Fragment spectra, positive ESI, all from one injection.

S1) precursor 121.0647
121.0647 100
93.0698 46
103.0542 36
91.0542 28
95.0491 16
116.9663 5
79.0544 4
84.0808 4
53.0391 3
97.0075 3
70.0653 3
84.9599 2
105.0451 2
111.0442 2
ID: Composition C8H9O+; not identified further. Likely class: Benzene and substituted derivatives. Estimated probability 1.00. Retention time: 75 s.
Peaks: m/z 53.0391 C4H5+ (C4H4O lost); m/z 79.0544 C6H7+ (C2H2O lost); m/z 91.0542 C7H7+ (CH2O lost); m/z 93.0698 C7H9+ (CO lost); m/z 95.0491 C6H7O+ (C2H2 lost); m/z 103.0542 C8H7+ (H2O lost); m/z 121.0647 C8H9O+ precursor

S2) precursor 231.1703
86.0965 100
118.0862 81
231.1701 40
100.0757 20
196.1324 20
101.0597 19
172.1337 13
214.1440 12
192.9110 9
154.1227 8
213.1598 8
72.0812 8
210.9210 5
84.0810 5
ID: Likely formula C11H22N2O3 ([M+H]+, ion C11H23N2O3+). Likely class: Carboxylic acids and derivatives. Estimated probability 0.97. Retention time: 80 s.
Peaks: m/z 72.0812 C4H10N+; m/z 84.0810 C5H10N+; m/z 86.0965 C5H12N+; m/z 100.0757 C5H10NO+; m/z 101.0597 C5H9O2+; m/z 118.0862 C5H12NO2+; m/z 154.1227 C9H16NO+ (C2H7NO2 lost); m/z 172.1337 C9H18NO2+ (C2H5NO lost); m/z 196.1324 C11H18NO2+ (H2O + NH3 lost); m/z 213.1598 C11H21N2O2+ (H2O lost); m/z 214.1440 C11H20NO3+ (NH3 lost); m/z 231.1701 C11H23N2O3+ precursor

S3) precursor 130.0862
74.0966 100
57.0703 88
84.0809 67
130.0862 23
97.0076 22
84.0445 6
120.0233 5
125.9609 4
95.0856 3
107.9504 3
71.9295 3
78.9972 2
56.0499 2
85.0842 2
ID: Likely formula C6H11NO2 ([M+H]+, ion C6H12NO2+). Estimated probability 0.88. Retention time: 84 s.
Peaks: m/z 57.0703 C4H9+ (C2H3NO2 lost); m/z 74.0966 C4H12N+ (C2O2 lost); m/z 84.0445 C4H6NO+ (C2H6O lost); m/z 84.0809 C5H10N+ (CH2O2 lost); m/z 130.0862 C6H12NO2+ precursor

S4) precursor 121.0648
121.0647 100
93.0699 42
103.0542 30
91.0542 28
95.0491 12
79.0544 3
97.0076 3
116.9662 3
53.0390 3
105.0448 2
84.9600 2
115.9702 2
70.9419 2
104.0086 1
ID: Composition C8H9O+; not identified further. Estimated probability 1.00. Retention time: 98 s.
Peaks: m/z 53.0390 C4H5+ (C4H4O lost); m/z 79.0544 C6H7+ (C2H2O lost); m/z 91.0542 C7H7+ (CH2O lost); m/z 93.0699 C7H9+ (CO lost); m/z 95.0491 C6H7O+ (C2H2 lost); m/z 103.0542 C8H7+ (H2O lost); m/z 121.0647 C8H9O+ precursor

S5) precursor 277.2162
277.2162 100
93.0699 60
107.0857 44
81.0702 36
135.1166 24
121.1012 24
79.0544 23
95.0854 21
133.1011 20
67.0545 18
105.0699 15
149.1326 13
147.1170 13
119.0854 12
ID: Lipid FA 18:4 (C18H28O2, [M+H]+), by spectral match. Retention time: 99 s.
Peaks: m/z 67.0545 C5H7+; m/z 79.0544 C6H7+; m/z 81.0702 C6H9+; m/z 93.0699 C7H9+; m/z 95.0854 C7H11+; m/z 105.0699 C8H9+; m/z 107.0857 C8H11+; m/z 119.0854 C9H11+; m/z 135.1166 C10H15+; m/z 147.1170 C11H15+; m/z 149.1326 C11H17+; m/z 277.2162 C18H29O2+ precursor

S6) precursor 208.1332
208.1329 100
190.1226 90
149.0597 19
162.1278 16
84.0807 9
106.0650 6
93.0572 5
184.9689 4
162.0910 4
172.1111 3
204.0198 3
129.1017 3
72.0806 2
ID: Composition C12H18NO2+; not identified further. Estimated probability 1.00. Retention time: 112 s.
Peaks: m/z 84.0807 C5H10N+; m/z 106.0650 C7H8N+; m/z 149.0597 C9H9O2+ (C3H9N lost); m/z 162.0910 C10H12NO+ (C2H6O lost); m/z 162.1278 C11H16N+ (CH2O2 lost); m/z 190.1226 C12H16NO+ (H2O lost); m/z 208.1329 C12H18NO2+ precursor

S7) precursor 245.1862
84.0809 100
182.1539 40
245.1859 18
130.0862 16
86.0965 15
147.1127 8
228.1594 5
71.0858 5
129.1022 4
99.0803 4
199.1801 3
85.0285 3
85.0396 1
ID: Likely formula C12H24N2O3 ([M+H]+, ion C12H25N2O3+). Likely class: Carboxylic acids and derivatives. Estimated probability 0.98. Retention time: 123 s.
Peaks: m/z 71.0858 C5H11+; m/z 84.0809 C5H10N+; m/z 86.0965 C5H12N+; m/z 130.0862 C6H12NO2+; m/z 147.1127 C6H15N2O2+ (C6H10O lost); m/z 182.1539 C11H20NO+ (CH5NO2 lost); m/z 228.1594 C12H22NO3+ (NH3 lost); m/z 245.1859 C12H25N2O3+ precursor
Chance of each structure for C12H24N2O3 [M+H]+: 2-amino-6-(hexanoylamino)hexanoic acid, CCCCCC(=O)NCCCCC(N)C(=O)O (19%); 6-amino-2-(hexanoylamino)hexanoic acid, CCCCCC(=O)NC(CCCCN)C(=O)O (14%); other (67%)

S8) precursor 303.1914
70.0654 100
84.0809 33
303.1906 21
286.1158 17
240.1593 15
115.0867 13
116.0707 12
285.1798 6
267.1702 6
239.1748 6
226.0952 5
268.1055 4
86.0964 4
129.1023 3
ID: Likely formula C14H26N2O5 ([M+H]+, ion C14H27N2O5+). Likely class: Carboxylic acids and derivatives. Estimated probability 0.92. Retention time: 130 s.
Peaks: m/z 70.0654 C4H8N+; m/z 84.0809 C5H10N+; m/z 115.0867 C5H11N2O+; m/z 116.0707 C5H10NO2+; m/z 239.1748 C13H23N2O2+ (CH2O2 + H2O lost); m/z 240.1593 C13H22NO3+ (CH5NO2 lost); m/z 267.1702 C14H23N2O3+ (2 H2O lost); m/z 285.1798 C14H25N2O4+ (H2O lost); m/z 303.1906 C14H27N2O5+ precursor
Chance of each structure for C14H26N2O5 [M+H]+: 9-[[(1S)-4-amino-1-carboxybutyl]amino]-9-oxononanoic acid, NCCCC(NC(=O)CCCCCCCC(=O)O)C(=O)O (52%); other (48%)

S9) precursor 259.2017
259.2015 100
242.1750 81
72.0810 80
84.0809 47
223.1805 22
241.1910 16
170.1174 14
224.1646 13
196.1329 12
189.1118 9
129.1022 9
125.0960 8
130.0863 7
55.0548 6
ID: Likely formula C13H26N2O3 ([M+H]+, ion C13H27N2O3+). Estimated probability 0.95. Retention time: 134 s.
Peaks: m/z 55.0548 C4H7+; m/z 72.0810 C4H10N+; m/z 84.0809 C5H10N+; m/z 125.0960 C8H13O+; m/z 129.1022 C6H13N2O+; m/z 130.0863 C6H12NO2+; m/z 170.1174 C9H16NO2+ (C4H11NO lost); m/z 196.1329 C11H18NO2+ (C2H9NO lost); m/z 223.1805 C13H23N2O+ (2 H2O lost); m/z 224.1646 C13H22NO2+ (H2O + NH3 lost); m/z 241.1910 C13H25N2O2+ (H2O lost); m/z 242.1750 C13H24NO3+ (NH3 lost); m/z 259.2015 C13H27N2O3+ precursor
Chance of each structure for C13H26N2O3 [M+H]+: NCCCCNC(=O)CCCCCCCC(=O)O (in silico) (19%); other (81%)

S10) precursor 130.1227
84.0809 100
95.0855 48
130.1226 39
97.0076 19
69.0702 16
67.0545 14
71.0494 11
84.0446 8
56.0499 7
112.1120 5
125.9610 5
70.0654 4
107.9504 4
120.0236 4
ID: Composition C7H16NO+; not identified further. Estimated probability 0.99. Retention time: 134 s.
Peaks: m/z 56.0499 C3H6N+ (C4H10O lost); m/z 67.0545 C5H7+ (C2H9NO lost); m/z 69.0702 C5H9+ (C2H7NO lost); m/z 70.0654 C4H8N+ (C3H8O lost); m/z 71.0494 C4H7O+ (C3H9N lost); m/z 84.0809 C5H10N+ (C2H6O lost); m/z 95.0855 C7H11+ (H2O + NH3 lost); m/z 112.1120 C7H14N+ (H2O lost); m/z 130.1226 C7H16NO+ precursor

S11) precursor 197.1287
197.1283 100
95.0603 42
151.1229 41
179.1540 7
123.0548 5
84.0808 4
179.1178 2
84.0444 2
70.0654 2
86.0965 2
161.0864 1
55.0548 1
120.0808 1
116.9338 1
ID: Likely formula C10H16N2O2 ([M+H]+, ion C10H17N2O2+). Estimated probability 0.72. Retention time: 140 s.
Peaks: m/z 70.0654 C4H8N+; m/z 84.0444 C4H6NO+; m/z 84.0808 C5H10N+; m/z 86.0965 C5H12N+; m/z 95.0603 C5H7N2+; m/z 123.0548 C6H7N2O+ (C4H10O lost); m/z 151.1229 C9H15N2+ (CH2O2 lost); m/z 179.1178 C10H15N2O+ (H2O lost); m/z 197.1283 C10H17N2O2+ precursor

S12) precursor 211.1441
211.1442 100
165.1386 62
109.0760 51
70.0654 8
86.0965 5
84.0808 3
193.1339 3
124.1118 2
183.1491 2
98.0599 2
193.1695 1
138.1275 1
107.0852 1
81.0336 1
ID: Likely formula C11H18N2O2 ([M+H]+, ion C11H19N2O2+). Likely class: Carboxylic acids and derivatives. Estimated probability 0.93. Retention time: 157 s.
Peaks: m/z 70.0654 C4H8N+; m/z 84.0808 C5H10N+; m/z 86.0965 C5H12N+; m/z 109.0760 C6H9N2+; m/z 165.1386 C10H17N2+ (CH2O2 lost); m/z 193.1339 C11H17N2O+ (H2O lost); m/z 211.1442 C11H19N2O2+ precursor
Chance of each structure for C11H18N2O2 [M+H]+: Cyclo(proline-leucine), CC(C)CC1NC(=O)C2CCCN2C1=O (38%); other (62%)

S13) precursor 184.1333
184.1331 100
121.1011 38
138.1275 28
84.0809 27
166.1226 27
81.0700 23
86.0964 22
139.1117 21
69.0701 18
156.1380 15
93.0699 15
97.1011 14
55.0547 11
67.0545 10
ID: Composition C10H18NO2+; not identified further. Estimated probability 1.00. Retention time: 188 s.
Peaks: m/z 55.0547 C4H7+; m/z 67.0545 C5H7+; m/z 69.0701 C5H9+; m/z 81.0700 C6H9+; m/z 84.0809 C5H10N+; m/z 86.0964 C5H12N+ (C5H6O2 lost); m/z 93.0699 C7H9+ (C3H9NO2 lost); m/z 97.1011 C7H13+ (C3H5NO2 lost); m/z 138.1275 C9H16N+ (CH2O2 lost); m/z 139.1117 C9H15O+ (CH3NO lost); m/z 156.1380 C9H18NO+ (CO lost); m/z 166.1226 C10H16NO+ (H2O lost); m/z 184.1331 C10H18NO2+ precursor

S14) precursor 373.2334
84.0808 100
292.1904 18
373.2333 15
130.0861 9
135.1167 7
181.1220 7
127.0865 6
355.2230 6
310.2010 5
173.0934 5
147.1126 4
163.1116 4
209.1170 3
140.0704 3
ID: Likely formula C18H32N2O6 ([M+H]+, ion C18H33N2O6+). Estimated probability 0.97. Retention time: 201 s.
Peaks: m/z 84.0808 C5H10N+; m/z 127.0865 C6H11N2O+; m/z 130.0861 C6H12NO2+; m/z 135.1167 C10H15+; m/z 147.1126 C6H15N2O2+; m/z 163.1116 C11H15O+; m/z 181.1220 C11H17O2+; m/z 292.1904 C17H26NO3+ (CH7NO3 lost); m/z 310.2010 C17H28NO4+ (CH5NO2 lost); m/z 355.2230 C18H31N2O5+ (H2O lost); m/z 373.2333 C18H33N2O6+ precursor

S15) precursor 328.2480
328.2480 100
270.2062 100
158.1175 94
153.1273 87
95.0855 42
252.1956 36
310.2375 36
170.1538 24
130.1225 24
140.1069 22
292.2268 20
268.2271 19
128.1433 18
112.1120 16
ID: Composition C18H34NO4+; not identified further. Estimated probability 0.99. Retention time: 212 s.
Peaks: m/z 95.0855 C7H11+; m/z 112.1120 C7H14N+; m/z 128.1433 C8H18N+; m/z 130.1225 C7H16NO+; m/z 140.1069 C8H14NO+; m/z 153.1273 C10H17O+; m/z 158.1175 C8H16NO2+; m/z 170.1538 C10H20NO+; m/z 252.1956 C15H26NO2+ (C3H8O2 lost); m/z 268.2271 C16H30NO2+ (C2H4O2 lost); m/z 270.2062 C15H28NO3+ (C3H6O lost); m/z 292.2268 C18H30NO2+ (2 H2O lost); m/z 310.2375 C18H32NO3+ (H2O lost); m/z 328.2480 C18H34NO4+ precursor

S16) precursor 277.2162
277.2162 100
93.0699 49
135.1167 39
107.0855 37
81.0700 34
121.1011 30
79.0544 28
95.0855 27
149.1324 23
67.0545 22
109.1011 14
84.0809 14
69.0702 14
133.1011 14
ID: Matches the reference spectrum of FA 18:4: C18H28O2, ion [M+H]+. Retention time: 227 s.
Peaks: m/z 67.0545 C5H7+; m/z 69.0702 C5H9+; m/z 79.0544 C6H7+; m/z 81.0700 C6H9+; m/z 93.0699 C7H9+; m/z 95.0855 C7H11+; m/z 107.0855 C8H11+; m/z 109.1011 C8H13+; m/z 135.1167 C10H15+; m/z 149.1324 C11H17+; m/z 277.2162 C18H29O2+ precursor

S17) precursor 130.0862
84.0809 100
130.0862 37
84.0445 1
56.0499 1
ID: Likely formula C6H11NO2 ([M+H]+, ion C6H12NO2+). Likely class: Carboxylic acids and derivatives. Estimated probability 0.98. Retention time: 231 s.
Peaks: m/z 84.0809 C5H10N+ (CH2O2 lost); m/z 130.0862 C6H12NO2+ precursor
Chance of each structure for C6H11NO2 [M+H]+: Pipecolic acid, O=C(O)C1CCCCN1 (27%); other (73%)

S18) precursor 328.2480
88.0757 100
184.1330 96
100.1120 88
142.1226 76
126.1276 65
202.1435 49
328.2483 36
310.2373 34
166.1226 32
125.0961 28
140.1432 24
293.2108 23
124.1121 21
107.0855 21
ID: Composition C18H34NO4+; not identified further. Estimated probability 0.99. Retention time: 235 s.
Peaks: m/z 88.0757 C4H10NO+; m/z 100.1120 C6H14N+; m/z 107.0855 C8H11+; m/z 124.1121 C8H14N+; m/z 125.0961 C8H13O+; m/z 126.1276 C8H16N+; m/z 140.1432 C9H18N+; m/z 142.1226 C8H16NO+; m/z 166.1226 C10H16NO+; m/z 184.1330 C10H18NO2+; m/z 202.1435 C10H20NO3+; m/z 293.2108 C18H29O3+ (H2O + NH3 lost); m/z 310.2373 C18H32NO3+ (H2O lost); m/z 328.2483 C18H34NO4+ precursor

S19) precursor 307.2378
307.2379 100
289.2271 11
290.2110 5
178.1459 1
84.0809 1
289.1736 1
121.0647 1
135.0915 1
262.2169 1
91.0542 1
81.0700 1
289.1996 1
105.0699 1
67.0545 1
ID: Composition C18H31N2O2+; not identified further. Estimated probability 0.98. Retention time: 240 s.
Peaks: m/z 67.0545 C5H7+; m/z 81.0700 C6H9+; m/z 84.0809 C5H10N+; m/z 91.0542 C7H7+; m/z 105.0699 C8H9+; m/z 121.0647 C8H9O+; m/z 135.0915 C8H11N2+; m/z 178.1459 C11H18N2+•; m/z 262.2169 C17H28NO+ (CH3NO lost); m/z 289.2271 C18H29N2O+ (H2O lost); m/z 290.2110 C18H28NO2+ (NH3 lost); m/z 307.2379 C18H31N2O2+ precursor

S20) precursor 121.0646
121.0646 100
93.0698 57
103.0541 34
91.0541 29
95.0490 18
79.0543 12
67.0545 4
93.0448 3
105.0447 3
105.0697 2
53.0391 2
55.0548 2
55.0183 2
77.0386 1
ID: Composition C8H9O+; not identified further. Likely class: Benzene and substituted derivatives. Estimated probability 1.00. Retention time: 246 s.
Peaks: m/z 67.0545 C5H7+ (C3H2O lost); m/z 79.0543 C6H7+ (C2H2O lost); m/z 91.0541 C7H7+ (CH2O lost); m/z 93.0698 C7H9+ (CO lost); m/z 95.0490 C6H7O+ (C2H2 lost); m/z 103.0541 C8H7+ (H2O lost); m/z 121.0646 C8H9O+ precursor

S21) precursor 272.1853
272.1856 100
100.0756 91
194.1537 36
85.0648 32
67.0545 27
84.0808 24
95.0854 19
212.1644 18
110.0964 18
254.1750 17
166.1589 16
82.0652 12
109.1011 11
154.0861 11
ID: Composition C14H26NO4+; not identified further. Estimated probability 0.96. Retention time: 248 s.
Peaks: m/z 67.0545 C5H7+; m/z 82.0652 C5H8N+; m/z 84.0808 C5H10N+; m/z 85.0648 C5H9O+; m/z 95.0854 C7H11+; m/z 100.0756 C5H10NO+; m/z 109.1011 C8H13+; m/z 110.0964 C7H12N+; m/z 154.0861 C8H12NO2+; m/z 166.1589 C11H20N+; m/z 194.1537 C12H20NO+ (C2H6O3 lost); m/z 212.1644 C12H22NO2+ (C2H4O2 lost); m/z 254.1750 C14H24NO3+ (H2O lost); m/z 272.1856 C14H26NO4+ precursor

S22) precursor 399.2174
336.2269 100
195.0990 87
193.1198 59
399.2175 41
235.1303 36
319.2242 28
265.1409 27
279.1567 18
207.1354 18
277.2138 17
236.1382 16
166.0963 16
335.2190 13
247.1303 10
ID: No annotation. Retention time: 257 s.

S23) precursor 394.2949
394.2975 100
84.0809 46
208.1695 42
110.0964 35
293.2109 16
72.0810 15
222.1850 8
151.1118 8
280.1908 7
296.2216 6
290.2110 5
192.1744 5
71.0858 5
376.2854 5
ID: No annotation. Retention time: 260 s.

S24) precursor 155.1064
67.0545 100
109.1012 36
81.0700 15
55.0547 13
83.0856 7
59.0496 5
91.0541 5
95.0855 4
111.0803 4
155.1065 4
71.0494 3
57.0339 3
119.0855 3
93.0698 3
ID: Composition C9H15O2+; not identified further. Estimated probability 1.00. Retention time: 264 s.
Peaks: m/z 55.0547 C4H7+; m/z 59.0496 C3H7O+ (C6H8O lost); m/z 67.0545 C5H7+ (C4H8O2 lost); m/z 81.0700 C6H9+ (C3H6O2 lost); m/z 83.0856 C6H11+ (C3H4O2 lost); m/z 91.0541 C7H7+ (C2H8O2 lost); m/z 95.0855 C7H11+ (C2H4O2 lost); m/z 109.1012 C8H13+ (CH2O2 lost); m/z 155.1065 C9H15O2+ precursor

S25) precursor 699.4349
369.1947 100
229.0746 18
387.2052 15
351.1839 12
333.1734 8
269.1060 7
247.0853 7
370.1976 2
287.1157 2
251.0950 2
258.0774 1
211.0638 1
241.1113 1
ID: Unassigned. Retention time: 267 s.

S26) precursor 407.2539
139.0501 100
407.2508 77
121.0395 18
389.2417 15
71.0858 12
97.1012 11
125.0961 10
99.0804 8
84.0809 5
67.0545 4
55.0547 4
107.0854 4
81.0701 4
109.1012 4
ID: Unassigned. Retention time: 269 s.

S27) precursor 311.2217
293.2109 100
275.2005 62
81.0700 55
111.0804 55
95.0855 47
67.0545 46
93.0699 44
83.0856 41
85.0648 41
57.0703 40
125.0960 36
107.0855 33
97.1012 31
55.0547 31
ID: Unassigned. Retention time: 272 s.

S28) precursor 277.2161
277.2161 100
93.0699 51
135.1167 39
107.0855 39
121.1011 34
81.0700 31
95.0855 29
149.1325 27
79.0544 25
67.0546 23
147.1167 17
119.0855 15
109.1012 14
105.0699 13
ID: Composition C18H29O2+; not identified further. Estimated probability 1.00. Retention time: 280 s.
Peaks: m/z 67.0546 C5H7+; m/z 79.0544 C6H7+; m/z 81.0700 C6H9+; m/z 93.0699 C7H9+; m/z 95.0855 C7H11+; m/z 105.0699 C8H9+; m/z 107.0855 C8H11+; m/z 109.1012 C8H13+; m/z 119.0855 C9H11+; m/z 135.1167 C10H15+; m/z 147.1167 C11H15+; m/z 149.1325 C11H17+; m/z 277.2161 C18H29O2+ precursor

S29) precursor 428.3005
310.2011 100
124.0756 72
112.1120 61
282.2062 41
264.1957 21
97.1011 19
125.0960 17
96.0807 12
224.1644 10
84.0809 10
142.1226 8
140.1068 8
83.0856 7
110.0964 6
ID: Tentative composition C23H42NO6+. Estimated probability 0.84. Retention time: 282 s.
Peaks: m/z 83.0856 C6H11+; m/z 84.0809 C5H10N+; m/z 96.0807 C6H10N+; m/z 97.1011 C7H13+; m/z 110.0964 C7H12N+; m/z 112.1120 C7H14N+; m/z 124.0756 C7H10NO+; m/z 125.0960 C8H13O+; m/z 140.1068 C8H14NO+; m/z 142.1226 C8H16NO+; m/z 224.1644 C13H22NO2+; m/z 264.1957 C16H26NO2+; m/z 282.2062 C16H28NO3+; m/z 310.2011 C17H28NO4+

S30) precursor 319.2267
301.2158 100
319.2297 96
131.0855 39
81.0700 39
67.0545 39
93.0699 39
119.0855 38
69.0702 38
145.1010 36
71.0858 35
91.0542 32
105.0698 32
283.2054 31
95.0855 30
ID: No annotation. Retention time: 283 s.

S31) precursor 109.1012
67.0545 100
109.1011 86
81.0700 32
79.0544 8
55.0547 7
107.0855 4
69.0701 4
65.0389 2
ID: Composition C8H13+; not identified further. Estimated probability 1.00. Retention time: 287 s.
Peaks: m/z 55.0547 C4H7+ (C4H6 lost); m/z 67.0545 C5H7+ (C3H6 lost); m/z 79.0544 C6H7+ (C2H6 lost); m/z 81.0700 C6H9+ (C2H4 lost); m/z 109.1011 C8H13+ precursor

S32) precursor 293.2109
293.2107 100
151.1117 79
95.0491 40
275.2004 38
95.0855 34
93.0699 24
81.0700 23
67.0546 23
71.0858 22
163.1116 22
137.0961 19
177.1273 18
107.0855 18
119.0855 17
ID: Level 4: C18H29O3+. Retention time: 288 s.
Peaks: m/z 67.0546 C5H7+; m/z 71.0858 C5H11+; m/z 81.0700 C6H9+; m/z 93.0699 C7H9+; m/z 95.0491 C6H7O+; m/z 95.0855 C7H11+; m/z 107.0855 C8H11+; m/z 119.0855 C9H11+; m/z 137.0961 C9H13O+; m/z 151.1117 C10H15O+; m/z 163.1116 C11H15O+; m/z 177.1273 C12H17O+; m/z 275.2004 C18H27O2+ (H2O lost); m/z 293.2107 C18H29O3+ precursor

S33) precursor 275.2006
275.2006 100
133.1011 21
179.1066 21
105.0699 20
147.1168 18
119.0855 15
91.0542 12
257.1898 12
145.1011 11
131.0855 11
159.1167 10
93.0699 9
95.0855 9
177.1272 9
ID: Composition C18H27O2+; not identified further. Estimated probability 1.00. Retention time: 289 s.
Peaks: m/z 91.0542 C7H7+; m/z 93.0699 C7H9+; m/z 95.0855 C7H11+; m/z 105.0699 C8H9+; m/z 119.0855 C9H11+; m/z 131.0855 C10H11+; m/z 145.1011 C11H13+; m/z 147.1168 C11H15+; m/z 159.1167 C12H15+; m/z 177.1272 C12H17O+ (C6H10O lost); m/z 179.1066 C11H15O2+ (C7H12 lost); m/z 257.1898 C18H25O+ (H2O lost); m/z 275.2006 C18H27O2+ precursor

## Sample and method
Source given for the study: environmental samples
Mass spectrometer: Q Exactive
Preparation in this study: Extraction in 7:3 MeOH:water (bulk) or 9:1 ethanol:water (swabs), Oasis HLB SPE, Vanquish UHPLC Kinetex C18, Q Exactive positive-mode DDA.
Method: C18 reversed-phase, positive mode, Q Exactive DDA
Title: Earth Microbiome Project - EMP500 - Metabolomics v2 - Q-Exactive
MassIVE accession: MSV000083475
